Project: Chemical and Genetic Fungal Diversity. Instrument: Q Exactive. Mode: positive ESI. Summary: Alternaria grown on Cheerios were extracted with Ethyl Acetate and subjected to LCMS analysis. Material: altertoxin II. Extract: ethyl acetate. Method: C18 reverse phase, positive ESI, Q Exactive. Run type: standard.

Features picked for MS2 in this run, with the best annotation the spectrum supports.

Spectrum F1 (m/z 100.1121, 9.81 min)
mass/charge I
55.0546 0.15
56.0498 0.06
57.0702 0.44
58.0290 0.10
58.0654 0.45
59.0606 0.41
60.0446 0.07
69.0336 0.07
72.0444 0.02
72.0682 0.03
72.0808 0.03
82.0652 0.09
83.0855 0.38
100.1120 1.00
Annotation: Ion C6H14N+, likely [M+H]+ of C6H13N; structure open. (p = 0.94).
Peak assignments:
- 100.1120: C6H14N+ (precursor)
- 83.0855: C6H11+ loss of NH3
- 72.0808: C4H10N+ loss of C2H4
- 58.0654: C3H8N+ loss of C3H6
- 57.0702: C4H9+ loss of C2H5N
- 56.0498: C3H6N+ loss of C3H8
- 55.0546: C4H7+ loss of C2H7N

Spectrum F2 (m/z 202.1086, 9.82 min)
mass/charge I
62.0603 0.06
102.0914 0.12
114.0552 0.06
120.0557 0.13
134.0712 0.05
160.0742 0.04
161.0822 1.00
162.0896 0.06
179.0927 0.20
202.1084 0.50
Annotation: Composition C10H12N5+; not identified further. (p = 0.99).
Peak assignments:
- 202.1084: C10H12N5+ (precursor)
- 161.0822: C8H9N4+ loss of C2H3N
- 134.0712: C7H8N3+ loss of C3H4N2
- 120.0557: C6H6N3+ loss of C4H6N2

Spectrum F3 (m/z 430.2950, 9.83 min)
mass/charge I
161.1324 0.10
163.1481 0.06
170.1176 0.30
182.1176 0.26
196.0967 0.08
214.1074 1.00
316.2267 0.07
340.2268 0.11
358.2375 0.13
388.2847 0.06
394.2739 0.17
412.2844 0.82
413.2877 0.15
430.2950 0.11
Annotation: Level 2: C26H39NO4 | [M+H]+ | C1(C(=O)c2c(O)c(C(C)CC)n(C)c2O)C2C(C)CC(C)CC2C=CC1C1(C)OC1C Regioisomers cannot be ruled out by MS2.
Peak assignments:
- 430.2950: C26H40NO4+ (precursor)
- 412.2844: C26H38NO3+ loss of H2O
- 394.2739: C26H36NO2+ loss of 2 H2O
- 388.2847: C24H38NO3+ loss of C2H2O
- 358.2375: C22H32NO3+ loss of C4H8O
- 340.2268: C22H30NO2+ loss of C4H10O2
- 316.2267: C20H30NO2+
- 214.1074: C10H16NO4+
- 196.0967: C10H14NO3+
- 182.1176: C10H16NO2+
- 170.1176: C9H16NO2+
- 163.1481: C12H19+
- 161.1324: C12H17+

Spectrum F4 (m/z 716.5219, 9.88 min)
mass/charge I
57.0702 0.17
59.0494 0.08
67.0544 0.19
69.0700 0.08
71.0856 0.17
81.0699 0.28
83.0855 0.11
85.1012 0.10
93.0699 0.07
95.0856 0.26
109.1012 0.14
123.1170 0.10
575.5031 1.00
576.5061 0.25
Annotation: [M+H]+ of PE 34:2, C39H74NO8P (rule-based lipid annotation). Only the total of carbons and double bonds is known.
Peak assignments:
- 575.5031: C37H67O4+
- 123.1170: C9H15+
- 109.1012: C8H13+
- 95.0856: C7H11+
- 93.0699: C7H9+
- 85.1012: C6H13+
- 83.0855: C6H11+
- 81.0699: C6H9+
- 71.0856: C5H11+
- 69.0700: C5H9+
- 67.0544: C5H7+
- 59.0494: C3H7O+
- 57.0702: C4H9+

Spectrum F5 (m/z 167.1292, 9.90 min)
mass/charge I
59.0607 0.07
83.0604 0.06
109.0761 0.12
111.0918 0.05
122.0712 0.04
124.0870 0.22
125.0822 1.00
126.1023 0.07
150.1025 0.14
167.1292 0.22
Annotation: Composition C8H15N4+; not identified further. (p = 1.00).
Peak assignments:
- 167.1292: C8H15N4+ (precursor)
- 150.1025: C8H12N3+ loss of NH3
- 126.1023: C6H12N3+ loss of C2H3N
- 125.0822: C5H9N4+ loss of C3H6
- 124.0870: C6H10N3+ loss of C2H5N
- 122.0712: C6H8N3+ loss of C2H7N
- 111.0918: C6H11N2+ loss of C2H4N2
- 109.0761: C6H9N2+ loss of C2H6N2
- 83.0604: C4H7N2+ loss of C4H8N2
- 59.0607: C2H7N2+

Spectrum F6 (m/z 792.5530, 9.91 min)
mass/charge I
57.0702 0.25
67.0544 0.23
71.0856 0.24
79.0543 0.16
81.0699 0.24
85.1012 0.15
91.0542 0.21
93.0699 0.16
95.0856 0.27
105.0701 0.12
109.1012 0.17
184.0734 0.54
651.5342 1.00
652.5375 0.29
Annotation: Composition C45H79NO8P+; not identified further. Likely class: Glycerophospholipids. (p = 1.00).
Peak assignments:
- 651.5342: C43H71O4+
- 184.0734: C5H15NO4P+
- 109.1012: C8H13+
- 105.0701: C8H9+
- 95.0856: C7H11+
- 93.0699: C7H9+
- 91.0542: C7H7+
- 85.1012: C6H13+
- 81.0699: C6H9+
- 79.0543: C6H7+
- 71.0856: C5H11+
- 67.0544: C5H7+
- 57.0702: C4H9+

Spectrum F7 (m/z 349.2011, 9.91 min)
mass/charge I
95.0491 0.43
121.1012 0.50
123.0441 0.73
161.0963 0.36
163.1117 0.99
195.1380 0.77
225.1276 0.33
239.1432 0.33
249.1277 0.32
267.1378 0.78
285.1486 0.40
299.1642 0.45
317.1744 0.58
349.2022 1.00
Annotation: Composition C20H29O5+; not identified further. (p = 0.99).
Peak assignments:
- 349.2022: C20H29O5+ (precursor)
- 317.1744: C19H25O4+ loss of CH4O
- 299.1642: C19H23O3+ loss of CH6O2
- 285.1486: C18H21O3+ loss of C2H8O2
- 267.1378: C18H19O2+ loss of C2H10O3
- 249.1277: C18H17O+
- 239.1432: C17H19O+
- 195.1380: C12H19O2+
- 163.1117: C11H15O+
- 161.0963: C11H13O+
- 123.0441: C7H7O2+
- 121.1012: C9H13+
- 95.0491: C6H7O+

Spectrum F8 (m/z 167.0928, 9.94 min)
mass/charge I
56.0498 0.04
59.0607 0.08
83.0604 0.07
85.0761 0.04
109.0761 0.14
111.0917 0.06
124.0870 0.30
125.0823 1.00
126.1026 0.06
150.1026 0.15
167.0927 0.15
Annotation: Ion C7H11N4O+, likely [M+H]+ of C7H10N4O; structure open. Likely class: Organonitrogen compounds. (p = 0.93).
Ranked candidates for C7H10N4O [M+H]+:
- CC(=O)Nc1nc(C)nc(C)n1 (in silico) (0.06)
- CC(=O)Nc1nnc(C)c(C)n1 (in silico) (0.05)
- N-[6-(methylamino)pyrimidin-4-yl]acetamide, CNc1cc(NC(C)=O)ncn1 (0.04)
- none of these (0.85)
Peak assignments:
- 167.0927: C7H11N4O+ (precursor)
- 125.0823: C5H9N4+ loss of C2H2O
- 124.0870: C6H10N3+ loss of HNCO
- 111.0917: C6H11N2+ loss of CN2O
- 109.0761: C6H9N2+ loss of CH2N2O
- 85.0761: C4H9N2+ loss of C3H2N2O
- 83.0604: C4H7N2+ loss of C3H4N2O
- 59.0607: C2H7N2+
- 56.0498: C3H6N+

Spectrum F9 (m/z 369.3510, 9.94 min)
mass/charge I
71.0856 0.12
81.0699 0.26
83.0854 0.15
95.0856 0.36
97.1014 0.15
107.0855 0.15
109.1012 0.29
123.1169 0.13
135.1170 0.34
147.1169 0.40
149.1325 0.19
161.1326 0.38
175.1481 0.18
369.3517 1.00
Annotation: Composition C27H45+; not identified further. Likely class: Steroids and steroid derivatives. (p = 1.00).
Peak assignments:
- 369.3517: C27H45+ (precursor)
- 175.1481: C13H19+
- 161.1326: C12H17+
- 149.1325: C11H17+
- 147.1169: C11H15+
- 135.1170: C10H15+
- 123.1169: C9H15+
- 109.1012: C8H13+
- 107.0855: C8H11+
- 97.1014: C7H13+
- 95.0856: C7H11+
- 83.0854: C6H11+
- 81.0699: C6H9+
- 71.0856: C5H11+

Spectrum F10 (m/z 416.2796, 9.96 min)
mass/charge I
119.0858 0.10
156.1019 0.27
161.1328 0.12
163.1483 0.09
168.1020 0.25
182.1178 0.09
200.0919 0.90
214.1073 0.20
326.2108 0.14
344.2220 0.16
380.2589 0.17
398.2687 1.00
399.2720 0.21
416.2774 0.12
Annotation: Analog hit: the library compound | CCC(C)c1c(O)c(C(=O)C2C3C(C)CC(C)CC3C=CC2C2(C)OC2C)c(O)n1C | [M+H]+ | delta -14.0157 | -CH2. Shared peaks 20, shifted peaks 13. That gives C25H37NO4 ([M+H]+). Likely change: one CH2 fewer (demethylated form or lower homolog). Treat the relationship as a lead only.
Peak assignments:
- 416.2774: C25H38NO4+ (precursor)
- 398.2687: C25H36NO3+ loss of H2O
- 380.2589: C25H34NO2+ loss of 2 H2O
- 344.2220: C21H30NO3+ loss of C4H8O
- 326.2108: C21H28NO2+ loss of C4H10O2
- 214.1073: C10H16NO4+
- 200.0919: C9H14NO4+
- 182.1178: C10H16NO2+
- 168.1020: C9H14NO2+
- 163.1483: C12H19+
- 161.1328: C12H17+
- 156.1019: C8H14NO2+
- 119.0858: C9H11+

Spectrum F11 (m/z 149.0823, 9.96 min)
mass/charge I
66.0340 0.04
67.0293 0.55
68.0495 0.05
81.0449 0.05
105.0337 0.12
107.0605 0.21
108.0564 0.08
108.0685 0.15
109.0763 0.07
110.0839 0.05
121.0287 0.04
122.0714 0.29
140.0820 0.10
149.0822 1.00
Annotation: Composition C7H9N4+; not identified further. (p = 1.00).
Peak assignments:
- 149.0822: C7H9N4+ (precursor)
- 122.0714: C6H8N3+ loss of HCN
- 109.0763: C6H9N2+ loss of CN2
- 108.0685: C6H8N2+•
- 108.0564: C5H6N3+ loss of C2H3N
- 107.0605: C6H7N2+ loss of CH2N2
- 81.0449: C4H5N2+ loss of C3H4N2
- 68.0495: C4H6N+ loss of C3H3N3
- 67.0293: C3H3N2+ loss of C4H6N2
- 66.0340: C4H4N+ loss of C3H5N3

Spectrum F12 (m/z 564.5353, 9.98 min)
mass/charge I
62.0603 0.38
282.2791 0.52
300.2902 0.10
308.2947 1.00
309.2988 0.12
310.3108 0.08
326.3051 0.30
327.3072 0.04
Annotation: Ion C36H70NO3+, likely [M+H]+ of C36H69NO3; structure open. (p = 0.92).
Ranked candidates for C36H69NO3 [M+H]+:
- N-hexadecanoyl-N-(2-hydroxyethyl)octadec-9-enamide, CCCCCCCCC=CCCCCCCCC(=O)N(CCO)C(=O)CCCCCCCCCCCCCCC (0.19)
- CCCCCCCCC=CCCCCCCCC(=O)NCCOC(=O)CCCCCCCCCCCCCCC (in silico) (0.10)
- CCCCCCCCC=CCCCCCCCC(=O)OCCNC(=O)CCCCCCCCCCCCCCC (in silico) (0.07)
- none of these (0.64)
Peak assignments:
- 326.3051: C20H40NO2+
- 310.3108: C20H40NO+
- 308.2947: C20H38NO+
- 300.2902: C18H38NO2+
- 282.2791: C18H36NO+
- 62.0603: C2H8NO+

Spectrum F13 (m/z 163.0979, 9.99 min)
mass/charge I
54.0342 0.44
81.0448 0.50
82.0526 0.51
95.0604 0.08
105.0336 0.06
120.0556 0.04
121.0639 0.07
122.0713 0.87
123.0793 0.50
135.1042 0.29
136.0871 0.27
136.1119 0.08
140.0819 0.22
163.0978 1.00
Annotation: Composition C8H11N4+; not identified further. (p = 1.00).
Peak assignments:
- 163.0978: C8H11N4+ (precursor)
- 136.0871: C7H10N3+ loss of HCN
- 123.0793: C6H9N3+•
- 122.0713: C6H8N3+ loss of C2H3N
- 120.0556: C6H6N3+ loss of C2H5N
- 95.0604: C5H7N2+ loss of C3H4N2
- 81.0448: C4H5N2+ loss of C4H6N2
- 54.0342: C3H4N+

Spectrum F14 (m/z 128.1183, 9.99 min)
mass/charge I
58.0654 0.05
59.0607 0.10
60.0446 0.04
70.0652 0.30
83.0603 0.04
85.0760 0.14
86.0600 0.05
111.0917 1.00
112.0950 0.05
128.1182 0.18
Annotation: Composition C6H14N3+; not identified further. (p = 1.00).
Ranked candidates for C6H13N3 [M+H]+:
- 2-(2-methyl-4,5-dihydroimidazol-1-yl)ethanamine, CC1=NCCN1CCN (0.10)
- none of these (0.90)
Peak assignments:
- 128.1182: C6H14N3+ (precursor)
- 111.0917: C6H11N2+ loss of NH3
- 85.0760: C4H9N2+ loss of C2H5N
- 83.0603: C4H7N2+ loss of C2H7N
- 70.0652: C4H8N+ loss of C2H6N2
- 59.0607: C2H7N2+ loss of C4H7N
- 58.0654: C3H8N+ loss of C3H6N2

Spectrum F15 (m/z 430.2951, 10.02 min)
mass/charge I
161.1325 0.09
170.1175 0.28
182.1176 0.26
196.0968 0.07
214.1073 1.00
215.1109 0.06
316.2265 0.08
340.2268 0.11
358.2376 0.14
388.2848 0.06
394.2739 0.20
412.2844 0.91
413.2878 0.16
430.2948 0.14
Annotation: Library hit: C1(C)CC(C)C2C(C=CC(C3(C)OC3C)C2C(=O)c2c(O)c(C(C)CC)n(C)c2O)C1; C26H39NO4; [M+H]+.
Peak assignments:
- 430.2948: C26H40NO4+ (precursor)
- 412.2844: C26H38NO3+ loss of H2O
- 394.2739: C26H36NO2+ loss of 2 H2O
- 388.2848: C24H38NO3+ loss of C2H2O
- 358.2376: C22H32NO3+ loss of C4H8O
- 340.2268: C22H30NO2+ loss of C4H10O2
- 316.2265: C20H30NO2+
- 214.1073: C10H16NO4+
- 196.0968: C10H14NO3+
- 182.1176: C10H16NO2+
- 170.1175: C9H16NO2+
- 161.1325: C12H17+

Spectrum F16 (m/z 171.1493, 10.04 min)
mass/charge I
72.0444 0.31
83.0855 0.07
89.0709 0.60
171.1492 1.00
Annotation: Ion C9H19N2O+, likely [M+H]+ of C9H18N2O; structure open. (p = 0.90).
Ranked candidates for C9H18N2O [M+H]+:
- 3-Cyclohexyl-1,1-dimethylurea, CN(C)C(=O)NC1CCCCC1 (0.28)
- none of these (0.72)
Peak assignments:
- 171.1492: C9H19N2O+ (precursor)
- 89.0709: C3H9N2O+ loss of C6H10
- 83.0855: C6H11+ loss of C3H8N2O
- 72.0444: C3H6NO+ loss of C6H13N

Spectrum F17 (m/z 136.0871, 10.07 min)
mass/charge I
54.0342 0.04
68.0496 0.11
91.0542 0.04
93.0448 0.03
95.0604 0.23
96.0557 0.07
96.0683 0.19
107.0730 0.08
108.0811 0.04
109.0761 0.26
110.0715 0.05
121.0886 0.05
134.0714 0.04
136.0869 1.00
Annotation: Composition C7H10N3+; not identified further. (p = 1.00).
Peak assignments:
- 136.0869: C7H10N3+ (precursor)
- 110.0715: C5H8N3+ loss of C2H2
- 109.0761: C6H9N2+ loss of HCN
- 96.0557: C4H6N3+ loss of C3H4
- 95.0604: C5H7N2+ loss of C2H3N
- 93.0448: C5H5N2+ loss of C2H5N
- 68.0496: C4H6N+ loss of C3H4N2
- 54.0342: C3H4N+ loss of C4H6N2

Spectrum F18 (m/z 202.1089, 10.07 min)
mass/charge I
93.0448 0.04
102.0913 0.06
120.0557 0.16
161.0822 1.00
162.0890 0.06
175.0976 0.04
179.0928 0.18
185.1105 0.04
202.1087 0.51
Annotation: Composition C10H12N5+; not identified further. (p = 0.99).
Peak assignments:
- 202.1087: C10H12N5+ (precursor)
- 175.0976: C9H11N4+ loss of HCN
- 161.0822: C8H9N4+ loss of C2H3N
- 120.0557: C6H6N3+ loss of C4H6N2
- 93.0448: C5H5N2+

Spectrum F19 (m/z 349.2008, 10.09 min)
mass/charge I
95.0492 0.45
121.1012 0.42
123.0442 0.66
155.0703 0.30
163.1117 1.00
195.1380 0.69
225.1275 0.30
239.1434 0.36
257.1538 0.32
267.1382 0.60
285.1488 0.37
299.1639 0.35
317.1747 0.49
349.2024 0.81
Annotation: Composition C20H29O5+; not identified further. (p = 0.99).
Peak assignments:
- 349.2024: C20H29O5+ (precursor)
- 317.1747: C19H25O4+ loss of CH4O
- 299.1639: C19H23O3+ loss of CH6O2
- 285.1488: C18H21O3+ loss of C2H8O2
- 267.1382: C18H19O2+ loss of C2H10O3
- 257.1538: C17H21O2+ loss of C3H8O3
- 239.1434: C17H19O+
- 195.1380: C12H19O2+
- 163.1117: C11H15O+
- 155.0703: C8H11O3+
- 123.0442: C7H7O2+
- 121.1012: C9H13+
- 95.0492: C6H7O+

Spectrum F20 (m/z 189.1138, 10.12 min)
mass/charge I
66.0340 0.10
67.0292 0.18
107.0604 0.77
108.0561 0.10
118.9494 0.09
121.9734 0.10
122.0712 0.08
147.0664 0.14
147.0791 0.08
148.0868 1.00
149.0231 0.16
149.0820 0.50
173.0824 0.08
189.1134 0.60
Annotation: Composition C10H13N4+; not identified further. (p = 0.97).
Peak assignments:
- 189.1134: C10H13N4+ (precursor)
- 173.0824: C9H9N4+ loss of CH4
- 149.0820: C7H9N4+ loss of C3H4
- 148.0868: C8H10N3+ loss of C2H3N
- 147.0664: C7H7N4+ loss of C3H6
- 122.0712: C6H8N3+ loss of C4H5N
- 108.0561: C5H6N3+ loss of C5H7N
- 107.0604: C6H7N2+ loss of C4H6N2
- 67.0292: C3H3N2+
- 66.0340: C4H4N+

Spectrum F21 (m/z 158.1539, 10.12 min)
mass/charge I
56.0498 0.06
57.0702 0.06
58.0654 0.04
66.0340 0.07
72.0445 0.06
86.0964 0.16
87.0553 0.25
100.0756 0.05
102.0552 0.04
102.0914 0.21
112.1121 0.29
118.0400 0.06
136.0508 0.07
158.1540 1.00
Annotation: Ion C9H20NO+, likely [M+H]+ of C9H19NO; structure open. (p = 0.94).
Peak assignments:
- 158.1540: C9H20NO+ (precursor)
- 112.1121: C7H14N+ loss of C2H6O
- 102.0914: C5H12NO+ loss of C4H8
- 100.0756: C5H10NO+ loss of C4H10
- 86.0964: C5H12N+ loss of C4H8O
- 72.0445: C3H6NO+ loss of C6H14
- 58.0654: C3H8N+
- 57.0702: C4H9+
- 56.0498: C3H6N+

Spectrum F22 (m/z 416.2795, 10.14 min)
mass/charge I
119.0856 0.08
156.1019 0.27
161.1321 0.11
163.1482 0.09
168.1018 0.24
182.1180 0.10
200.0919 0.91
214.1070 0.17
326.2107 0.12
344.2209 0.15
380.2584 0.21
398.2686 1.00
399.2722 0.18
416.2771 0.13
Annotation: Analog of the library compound (CCC(C)c1c(O)c(C(=O)C2C3C(C)CC(C)CC3C=CC2C2(C)OC2C)c(O)n1C); mass difference -14.0157, -CH2. (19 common, 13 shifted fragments) Formula C25H37NO4, [M+H]+. Likely change: one CH2 fewer (demethylated form or lower homolog). The formula is firmer than the structure.
Peak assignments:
- 416.2771: C25H38NO4+ (precursor)
- 398.2686: C25H36NO3+ loss of H2O
- 380.2584: C25H34NO2+ loss of 2 H2O
- 344.2209: C21H30NO3+ loss of C4H8O
- 326.2107: C21H28NO2+ loss of C4H10O2
- 214.1070: C10H16NO4+
- 200.0919: C9H14NO4+
- 182.1180: C10H16NO2+
- 168.1018: C9H14NO2+
- 163.1482: C12H19+
- 161.1321: C12H17+
- 156.1019: C8H14NO2+
- 119.0856: C9H11+

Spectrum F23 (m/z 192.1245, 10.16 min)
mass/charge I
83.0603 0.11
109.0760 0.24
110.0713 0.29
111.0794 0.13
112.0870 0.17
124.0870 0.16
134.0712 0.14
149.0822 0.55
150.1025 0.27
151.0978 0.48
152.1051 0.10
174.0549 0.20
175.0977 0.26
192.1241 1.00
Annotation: Best ion formula, uncertain: C9H14N5+. (p = 0.88).
Peak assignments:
- 192.1241: C9H14N5+ (precursor)
- 175.0977: C9H11N4+ loss of NH3
- 152.1051: C7H12N4+•
- 151.0978: C7H11N4+ loss of C2H3N
- 150.1025: C8H12N3+ loss of CH2N2
- 149.0822: C7H9N4+ loss of C2H5N
- 134.0712: C7H8N3+ loss of C2H6N2
- 124.0870: C6H10N3+ loss of C3H4N2
- 112.0870: C5H10N3+ loss of C4H4N2
- 110.0713: C5H8N3+ loss of C4H6N2
- 109.0760: C6H9N2+ loss of C3H5N3
- 83.0603: C4H7N2+

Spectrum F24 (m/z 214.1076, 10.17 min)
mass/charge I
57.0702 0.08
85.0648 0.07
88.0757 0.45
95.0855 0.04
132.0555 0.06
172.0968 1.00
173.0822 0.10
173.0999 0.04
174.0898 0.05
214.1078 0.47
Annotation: Composition C10H16NO4+; not identified further. (p = 1.00).
Peak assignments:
- 214.1078: C10H16NO4+ (precursor)
- 172.0968: C8H14NO3+ loss of C2H2O
- 95.0855: C7H11+
- 88.0757: C4H10NO+
- 85.0648: C5H9O+
- 57.0702: C4H9+

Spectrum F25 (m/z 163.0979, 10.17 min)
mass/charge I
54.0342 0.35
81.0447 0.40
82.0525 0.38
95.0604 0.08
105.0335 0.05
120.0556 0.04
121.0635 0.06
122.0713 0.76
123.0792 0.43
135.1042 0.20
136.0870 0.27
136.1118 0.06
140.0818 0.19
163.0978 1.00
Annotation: Composition C8H11N4+; not identified further. (p = 1.00).
Peak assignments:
- 163.0978: C8H11N4+ (precursor)
- 136.0870: C7H10N3+ loss of HCN
- 123.0792: C6H9N3+•
- 122.0713: C6H8N3+ loss of C2H3N
- 120.0556: C6H6N3+ loss of C2H5N
- 95.0604: C5H7N2+ loss of C3H4N2
- 81.0447: C4H5N2+ loss of C4H6N2
- 54.0342: C3H4N+

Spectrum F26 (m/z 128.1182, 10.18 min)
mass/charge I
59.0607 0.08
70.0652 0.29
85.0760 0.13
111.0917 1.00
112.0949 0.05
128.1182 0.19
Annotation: Composition C6H14N3+; not identified further. (p = 1.00).
Ranked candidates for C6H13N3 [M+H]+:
- 2-(2-methyl-4,5-dihydroimidazol-1-yl)ethanamine, CC1=NCCN1CCN (0.10)
- none of these (0.90)
Peak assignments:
- 128.1182: C6H14N3+ (precursor)
- 111.0917: C6H11N2+ loss of NH3
- 85.0760: C4H9N2+ loss of C2H5N
- 70.0652: C4H8N+ loss of C2H6N2
- 59.0607: C2H7N2+ loss of C4H7N

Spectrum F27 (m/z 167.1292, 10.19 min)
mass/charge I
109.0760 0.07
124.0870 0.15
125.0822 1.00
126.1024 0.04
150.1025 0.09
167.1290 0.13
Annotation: Composition C8H15N4+; not identified further. (p = 1.00).
Peak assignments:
- 167.1290: C8H15N4+ (precursor)
- 150.1025: C8H12N3+ loss of NH3
- 126.1024: C6H12N3+ loss of C2H3N
- 125.0822: C5H9N4+ loss of C3H6
- 124.0870: C6H10N3+ loss of C2H5N
- 109.0760: C6H9N2+ loss of C2H6N2

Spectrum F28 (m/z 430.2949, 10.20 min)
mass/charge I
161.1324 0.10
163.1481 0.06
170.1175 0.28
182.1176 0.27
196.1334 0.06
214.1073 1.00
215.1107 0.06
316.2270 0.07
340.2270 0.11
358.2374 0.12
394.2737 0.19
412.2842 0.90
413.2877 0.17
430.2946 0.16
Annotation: Level 2: C26H39NO4 | [M+H]+ | CCC(C)c1c(O)c(C(=O)C2C3C(C)CC(C)CC3C=CC2C2(C)OC2C)c(O)n1C.
Peak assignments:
- 430.2946: C26H40NO4+ (precursor)
- 412.2842: C26H38NO3+ loss of H2O
- 394.2737: C26H36NO2+ loss of 2 H2O
- 358.2374: C22H32NO3+ loss of C4H8O
- 340.2270: C22H30NO2+ loss of C4H10O2
- 316.2270: C20H30NO2+
- 214.1073: C10H16NO4+
- 196.1334: C11H18NO2+
- 182.1176: C10H16NO2+
- 170.1175: C9H16NO2+
- 163.1481: C12H19+
- 161.1324: C12H17+

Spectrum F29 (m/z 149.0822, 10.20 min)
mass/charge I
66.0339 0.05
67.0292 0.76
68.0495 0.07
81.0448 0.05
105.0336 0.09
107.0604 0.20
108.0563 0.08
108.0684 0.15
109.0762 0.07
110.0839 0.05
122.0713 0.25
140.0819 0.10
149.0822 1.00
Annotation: Composition C7H9N4+; not identified further. (p = 1.00).
Peak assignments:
- 149.0822: C7H9N4+ (precursor)
- 122.0713: C6H8N3+ loss of HCN
- 109.0762: C6H9N2+ loss of CN2
- 108.0684: C6H8N2+•
- 108.0563: C5H6N3+ loss of C2H3N
- 107.0604: C6H7N2+ loss of CH2N2
- 81.0448: C4H5N2+ loss of C3H4N2
- 68.0495: C4H6N+ loss of C3H3N3
- 67.0292: C3H3N2+ loss of C4H6N2
- 66.0339: C4H4N+ loss of C3H5N3

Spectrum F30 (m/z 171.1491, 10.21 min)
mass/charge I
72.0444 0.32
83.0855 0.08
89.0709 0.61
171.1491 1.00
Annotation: Ion C9H19N2O+, likely [M+H]+ of C9H18N2O; structure open. (p = 0.90).
Ranked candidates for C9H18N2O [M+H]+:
- 3-Cyclohexyl-1,1-dimethylurea, CN(C)C(=O)NC1CCCCC1 (0.28)
- none of these (0.72)
Peak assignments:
- 171.1491: C9H19N2O+ (precursor)
- 89.0709: C3H9N2O+ loss of C6H10
- 83.0855: C6H11+ loss of C3H8N2O
- 72.0444: C3H6NO+ loss of C6H13N

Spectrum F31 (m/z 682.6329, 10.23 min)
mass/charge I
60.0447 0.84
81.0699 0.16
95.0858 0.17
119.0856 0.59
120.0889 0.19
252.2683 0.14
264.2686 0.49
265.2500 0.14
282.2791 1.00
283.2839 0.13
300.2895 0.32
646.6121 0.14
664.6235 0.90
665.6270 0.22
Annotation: Ion C42H84NO5+, likely [M+H]+ of C42H83NO5; structure open. Likely class: Sphingolipids. (p = 0.92).
Peak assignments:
- 664.6235: C42H82NO4+ loss of H2O
- 646.6121: C42H80NO3+ loss of 2 H2O
- 300.2895: C18H38NO2+
- 282.2791: C18H36NO+
- 264.2686: C18H34N+
- 252.2683: C17H34N+
- 119.0856: C9H11+
- 95.0858: C7H11+
- 81.0699: C6H9+
- 60.0447: C2H6NO+

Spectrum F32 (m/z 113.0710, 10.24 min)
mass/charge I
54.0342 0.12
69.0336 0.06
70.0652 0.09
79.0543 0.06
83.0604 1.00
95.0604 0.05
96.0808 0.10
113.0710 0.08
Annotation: Ion C5H9N2O+, likely [M+H]+ of C5H8N2O; structure open. (p = 0.92).
Ranked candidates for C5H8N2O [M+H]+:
- 2H-pyrimidin-1-ylmethanol, OCN1C=CC=NC1 (0.28)
- none of these (0.72)
Peak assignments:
- 113.0710: C5H9N2O+ (precursor)
- 95.0604: C5H7N2+ loss of H2O
- 83.0604: C4H7N2+ loss of CH2O
- 70.0652: C4H8N+ loss of HNCO
- 69.0336: C4H5O+ loss of CH4N2
- 54.0342: C3H4N+ loss of C2H5NO

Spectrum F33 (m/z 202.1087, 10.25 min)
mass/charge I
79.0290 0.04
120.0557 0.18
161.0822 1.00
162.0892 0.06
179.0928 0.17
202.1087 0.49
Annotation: Composition C10H12N5+; not identified further. (p = 0.99).
Peak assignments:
- 202.1087: C10H12N5+ (precursor)
- 161.0822: C8H9N4+ loss of C2H3N
- 120.0557: C6H6N3+ loss of C4H6N2
- 79.0290: C4H3N2+
